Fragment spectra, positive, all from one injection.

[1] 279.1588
279.160 999 precursor
261.149 488 C16H21O3+ (loss of H2O)
261.113 215
243.138 162 C16H19O2+ (loss of 2 H2O)
233.153 182
233.116 186
221.117 141 C13H17O3+ (loss of C3H6O)
219.138 196 C14H19O2+ (loss of C2H4O2)
215.143 193 C15H19O+ (loss of CH2O2 + H2O)
215.107 216 C14H15O2+ (loss of C2H8O2)
201.127 190 C14H17O+ (loss of C2H6O3)
193.122 129 C12H17O2+ (loss of C4H6O2)
187.111 129 C13H15O+ (loss of C3H8O3)
177.091 189 C11H13O2+
175.112 245 C12H15O+
173.132 135 C13H17+
173.096 182 C12H13O+
159.117 183 C12H15+
145.101 145 C11H13+
145.086 205 C7H13O3+
137.060 279 C8H9O2+
135.080 149 C9H11O+
133.101 148 C10H13+
125.060 129 C7H9O2+
119.086 173 C9H11+
99.044 158 C5H7O2+
87.045 351 C4H7O2+
81.070 133 C6H9+
Assignment: Ion formula C16H23O4+; adduct and structure open. RT = 349 s

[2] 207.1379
207.138 999 precursor
189.127 316 C13H17O+ (loss of H2O)
189.091 67
189.055 219
171.117 90 C13H15+ (loss of 2 H2O)
165.127 94 C11H17O+ (loss of C2H2O)
161.133 94 C12H17+ (loss of CH2O2)
161.096 97 C11H13O+ (loss of C2H6O)
151.075 41 C9H11O2+ (loss of C4H8)
149.096 746 C10H13O+ (loss of C3H6O)
147.117 121 C11H15+ (loss of C2H4O2)
147.081 77 C10H11O+ (loss of C3H8O)
145.101 42 C11H13+ (loss of C2H6O2)
143.086 44 C11H11+ (loss of C2H8O2)
137.096 51 C9H13O+ (loss of C4H6O)
133.101 97 C10H13+ (loss of C3H6O2)
133.065 39 C9H9O+ (loss of C4H10O)
123.081 91 C8H11O+ (loss of C5H8O)
121.102 53 C9H13+ (loss of C4H6O2)
119.086 103 C9H11+ (loss of C4H8O2)
109.065 62 C7H9O+ (loss of C6H10O)
107.086 85 C8H11+
106.037 44
105.070 102 C8H9+
105.034 42 C7H5O+
99.044 45 C5H7O2+
93.070 44 C7H9+
91.055 49 C7H7+
Assignment: Ion formula C13H19O2+; adduct and structure open. RT = 347 s

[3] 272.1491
255.123 31
237.148 24
237.112 44 C13H17O4+ (loss of H2O + NH3)
219.138 24
195.102 999 C11H15O3+ (loss of C2H7NO2)
177.091 140 C11H13O2+ (loss of C2H9NO3)
153.091 91 C9H13O2+
149.096 470 C10H13O+
135.081 155 C9H11O+
131.086 64 C10H11+
121.101 80 C9H13+
107.086 198 C8H11+
105.070 34
93.070 35
91.055 35
Assignment: Ion formula C13H22NO5+; adduct and structure open. RT = 347 s

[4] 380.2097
380.211 359 precursor
363.182 65
363.144 84
362.203 61
345.171 76
345.134 64
334.206 35
327.161 58
327.124 40
317.176 38
317.139 51
299.165 39
299.129 37
281.155 30
252.090 64 C9H18NO5S+
250.074 81 C9H16NO5S+
233.121 520 C11H21O3S+
218.103 85 C9H16NO5+
215.109 30
204.068 47 C8H14NO3S+
202.107 76 C9H16NO4+
172.097 57 C8H14NO3+
161.099 77 C8H17OS+
129.127 123 C8H17O+
111.117 999 C8H15+
105.001 309 C3H5O2S+
102.055 137 C4H8NO2+
86.990 143 C3H3OS+
Assignment: Best ion formula, uncertain: C17H34NO6S+. RT = 345 s

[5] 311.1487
293.139 425 C16H21O5+ (loss of H2O)
275.128 391 C16H19O4+ (loss of 2 H2O)
265.144 267
247.133 415 C15H19O3+ (loss of CH2O2 + H2O)
233.117 999 C14H17O3+ (loss of C2H6O3)
229.122 157 C15H17O2+ (loss of CH6O4)
219.138 184 C14H19O2+ (loss of C2H4O4)
215.107 121 C14H15O2+ (loss of C2H8O4)
205.122 148 C13H17O2+
187.112 158 C13H15O+
177.091 138 C11H13O2+
159.117 104 C12H15+
149.096 140
149.060 132 C9H9O2+
139.075 393 C8H11O2+
135.081 94 C9H11O+
127.075 503 C7H11O2+
125.060 96 C7H9O2+
123.081 94 C8H11O+
121.065 161 C8H9O+
119.086 110 C9H11+
109.065 194 C7H9O+
107.086 116 C8H11+
99.045 93
95.086 84 C7H11+
93.070 86 C7H9+
85.065 111
81.070 138 C6H9+
Assignment: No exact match. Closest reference: Verrucarol, CC1=CC2OC3CC(O)C(C)(C2(CO)CC1)C31CO1 ([M+H]+ 267.1591), shifted by +43.9898 (+CO2). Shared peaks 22, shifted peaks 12. Formula C16H22O6, [M+H]+. The scaffold is a hypothesis. RT = 344 s

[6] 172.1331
172.133 30 precursor
155.107 168 C9H15O2+ (loss of NH3)
137.096 61 C9H13O+ (loss of H2O + NH3)
119.086 80 C9H11+ (loss of 2 H2O + NH3)
111.081 41 C7H11O+ (loss of C2H7NO)
109.101 999 C8H13+ (loss of CH5NO2)
95.086 67 C7H11+ (loss of C2H7NO2)
93.070 28
91.055 34
88.040 29
85.065 23
83.086 47 C6H11+ (loss of C3H7NO2)
81.070 54 C6H9+ (loss of C3H9NO2)
Assignment: Likely formula C9H14O2 ([M+NH4]+, ion C9H18NO2+). RT = 346 s

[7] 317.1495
299.137 130
289.154 30
271.144 221 C16H19N2O2+ (loss of CH2O2)
257.128 54 C15H17N2O2+ (loss of C2H4O2)
229.135 95 C14H17N2O+ (loss of C3H4O3)
194.081 999 C10H12NO3+
191.106 33
176.071 70 C10H10NO2+
174.091 129 C11H12NO+
166.086 859 C9H12NO2+
157.101 27
149.083 30
148.076 886 C9H10NO+
145.101 32
136.076 241 C8H10NO+
135.068 30
134.060 56 C8H8NO+
132.081 49 C9H10N+
123.081 32
122.060 29
119.086 35
109.065 28
107.086 29
106.066 44 C7H8N+
105.070 29
95.086 30
95.050 28
93.070 41 C7H9+
Assignment: Ion formula C17H21N2O4+; adduct and structure open. RT = 350 s

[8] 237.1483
237.148 999 precursor
228.185 69
219.138 465 C14H19O2+ (loss of H2O)
219.104 72
209.153 114 C13H21O2+ (loss of CO)
201.127 156 C14H17O+ (loss of 2 H2O)
191.143 110 C13H19O+ (loss of CH2O2)
191.106 78 C12H15O2+ (loss of C2H6O)
177.127 131 C12H17O+ (loss of C2H4O2)
177.091 63 C11H13O2+ (loss of C3H8O)
173.132 132 C13H17+ (loss of CH2O2 + H2O)
163.075 110 C10H11O2+ (loss of C4H10O)
161.096 93 C11H13O+ (loss of C3H8O2)
159.117 169 C12H15+ (loss of C2H6O3)
149.096 71 C10H13O+ (loss of C4H8O2)
145.101 93 C11H13+ (loss of C3H8O3)
135.117 73 C10H15+
135.080 94 C9H11O+
133.101 95 C10H13+
131.086 101 C10H11+
121.101 82 C9H13+
121.065 81 C8H9O+
119.086 87 C9H11+
111.081 78 C7H11O+
107.086 100 C8H11+
95.086 68 C7H11+
93.070 90 C7H9+
81.070 94 C6H9+
Assignment: Ion formula C14H21O3+; adduct and structure open. RT = 348 s

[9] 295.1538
295.153 999 precursor
277.143 851 C16H21O4+ (loss of H2O)
259.133 483 C16H19O3+ (loss of 2 H2O)
249.148 448 C15H21O3+ (loss of CH2O2)
235.132 303 C14H19O3+ (loss of C2H4O2)
231.138 551 C15H19O2+ (loss of CH2O2 + H2O)
217.122 434 C14H17O2+ (loss of C2H6O3)
213.128 208 C15H17O+ (loss of CH6O4)
193.086 191 C11H13O3+
189.128 394 C13H17O+
175.112 247 C12H15O+
171.117 263 C13H15+
161.096 213 C11H13O+
159.117 196 C12H15+
151.075 239 C9H11O2+
145.101 195 C11H13+
123.081 280 C8H11O+
121.101 193 C9H13+
121.065 195 C8H9O+
119.086 235 C9H11+
109.065 242 C7H9O+
107.086 225 C8H11+
105.070 226 C8H9+
97.065 221 C6H9O+
95.086 230 C7H11+
95.050 218 C6H7O+
83.050 192 C5H7O+
81.070 187 C6H9+
Assignment: Likely formula C16H22O5 ([M+H]+, ion C16H23O5+). RT = 345 s.
Chance of each structure for C16H22O5 [M+H]+: CC1=C(C=O)OC2OC3(C)CCC4C(C)CCC1C24OO3: 0.12; CC=C1C(=O)OC2OC3(C)CCC4C(C)CCC1C24OO3: 0.03; something else: 0.85

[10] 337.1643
337.163 999 precursor
319.191 290
319.154 661 C18H23O5+ (loss of H2O)
301.180 310
301.144 501 C18H21O4+ (loss of 2 H2O)
291.159 338 C17H23O4+ (loss of CH2O2)
278.139 264
273.149 614 C17H21O3+ (loss of CH2O2 + H2O)
259.133 383 C16H19O3+ (loss of C2H6O3)
255.138 408 C17H19O2+ (loss of CH6O4)
245.154 276 C16H21O2+ (loss of C2H4O4)
236.128 426
231.138 348 C15H19O2+
227.143 291 C16H19O+
213.128 341 C15H17O+
185.132 305 C14H17+
175.112 289 C12H15O+
173.096 273 C12H13O+
159.117 257 C12H15+
157.101 304 C12H13+
145.101 307 C11H13+
135.081 263 C9H11O+
123.081 282 C8H11O+
119.086 325 C9H11+
109.065 258 C7H9O+
107.086 344 C8H11+
95.086 270 C7H11+
93.070 279 C7H9+
Assignment: Likely formula C18H24O6 ([M+H]+, ion C18H25O6+). RT = 347 s

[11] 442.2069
425.183 526 C21H29O9+ (loss of NH3)
407.210 273
407.170 999 C21H27O8+ (loss of H2O + NH3)
389.197 450
389.155 931
379.176 495 C20H27O7+ (loss of CH5NO2)
371.188 386
371.145 408
361.164 827 C20H25O6+ (loss of CH7NO3)
347.149 387 C19H23O6+ (loss of C2H9NO3)
343.191 384
343.154 699 C20H23O5+ (loss of CH9NO4)
329.139 259 C19H21O5+
325.142 280
315.159 521 C19H23O4+
301.144 366 C18H21O4+
297.149 369 C19H21O3+
283.133 279 C18H19O3+
229.123 279 C15H17O2+
157.101 252 C12H13+
147.080 277 C10H11O+
135.081 249 C9H11O+
133.101 279 C10H13+
119.086 258 C9H11+
109.065 304 C7H9O+
107.086 295 C8H11+
95.086 313 C7H11+
83.050 252 C5H7O+
Assignment: Likely formula C21H28O9 ([M+NH4]+, ion C21H32NO9+). RT = 346 s

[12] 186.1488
186.149 924 precursor
169.122 25
154.123 342 C9H16NO+ (loss of CH4O)
137.096 999 C9H13O+ (loss of CH7NO)
136.112 104 C9H14N+ (loss of CH6O2)
134.097 180
124.112 39 C8H14N+ (loss of C2H6O2)
119.086 574 C9H11+ (loss of CH9NO2)
112.112 73 C7H14N+ (loss of C3H6O2)
112.076 35
111.081 33
109.102 919 C8H13+ (loss of C2H7NO2)
109.065 32
108.081 22
107.086 27 C8H11+ (loss of C2H9NO2)
100.076 56
95.086 947 C7H11+ (loss of C3H9NO2)
95.050 49
93.070 316 C7H9+ (loss of C3H11NO2)
91.055 321 C7H7+ (loss of C3H13NO2)
86.061 29
84.081 21
83.086 24 C6H11+
81.070 72 C6H9+
79.055 49 C6H7+
Assignment: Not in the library, but it fragments like gabapentin (NCC1(CC(=O)O)CCCCC1) offset by +14.0157 = +CH2. (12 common, 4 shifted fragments) That gives C10H19NO2 ([M+H]+). Reads as one more CH2 (methylated form or homolog). Treat the relationship as a lead only. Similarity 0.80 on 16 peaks. RT = 346 s

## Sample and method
Source given for the study: environmental samples
MS platform: Q Exactive
Depth (m): 15
Setting: nearshore
Extract: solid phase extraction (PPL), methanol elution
Method: C18 reverse phase, Q Exactive
Material: seawater dissolved organic matter
Study: DOM samples from Aruba 2019
